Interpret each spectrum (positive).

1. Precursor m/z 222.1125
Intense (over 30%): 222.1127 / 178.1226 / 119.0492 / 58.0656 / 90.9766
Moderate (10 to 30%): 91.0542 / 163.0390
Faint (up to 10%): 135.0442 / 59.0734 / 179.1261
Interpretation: Composition C12H16NO3+; not identified further. Elutes at 0.1 min.
Structure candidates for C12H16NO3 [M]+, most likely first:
- C[N+](C)(C)CC(=O)c1ccc(C(=O)O)cc1 (in silico), p=0.09
- C[N+](C)(C)C(C(=O)O)C(=O)c1ccccc1 (in silico), p=0.07
- none of these, p=0.84
Peaks:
- 222.1127: C12H16NO3+ precursor
- 178.1226: C11H16NO+ (loss of CO2)
- 163.0390: C9H7O3+ (loss of C3H9N)
- 135.0442: C8H7O2+ (loss of C4H9NO)
- 119.0492: C8H7O+
- 91.0542: C7H7+
- 58.0656: C3H8N+

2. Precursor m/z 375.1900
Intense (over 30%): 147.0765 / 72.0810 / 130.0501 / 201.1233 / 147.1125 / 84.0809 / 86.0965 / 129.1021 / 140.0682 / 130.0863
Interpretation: Likely formula C15H26N4O7 ([M+H]+, ion C15H27N4O7+). Likely class: Polypeptides. Elutes at 0.4 min.
Peaks:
- 201.1233: C9H17N2O3+
- 147.1125: C6H15N2O2+
- 147.0765: C5H11N2O3+
- 130.0863: C6H12NO2+
- 130.0501: C5H8NO3+
- 129.1021: C6H13N2O+
- 86.0965: C5H12N+
- 84.0809: C5H10N+
- 72.0810: C4H10N+

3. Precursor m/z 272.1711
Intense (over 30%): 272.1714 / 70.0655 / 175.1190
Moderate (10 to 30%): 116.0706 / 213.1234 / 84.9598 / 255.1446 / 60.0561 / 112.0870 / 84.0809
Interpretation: Formula C11H21N5O3, ion [M+H]+. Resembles Prolylarginine (N=C(N)NCCCC(NC(=O)C1CCCN1)C(=O)O) but not peak for peak; possibly an isomer. Elutes at 0.3 min.
Peaks:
- 272.1714: C11H22N5O3+ precursor
- 255.1446: C11H19N4O3+ (loss of NH3)
- 213.1234: C10H17N2O3+ (loss of CH5N3)
- 175.1190: C6H15N4O2+ (loss of C5H7NO)
- 116.0706: C5H10NO2+
- 112.0870: C5H10N3+
- 84.0809: C5H10N+
- 70.0655: C4H8N+

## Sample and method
Species: Mus musculus
Instrument: Q Exactive
Study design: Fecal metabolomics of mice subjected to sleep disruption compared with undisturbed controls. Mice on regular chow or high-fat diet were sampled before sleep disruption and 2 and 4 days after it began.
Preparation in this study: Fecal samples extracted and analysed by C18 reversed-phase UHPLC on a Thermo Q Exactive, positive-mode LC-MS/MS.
Strain: C57BL/6N
Method: C18 RP UHPLC, Q Exactive, positive mode
Time: before sleep disruption
Material: feces
Latitude and longitude as deposited: 42.06 N, 87.67 W
Medium: high-fat diet
Treatment: sleep disruption
Project: ONR MouseStudy
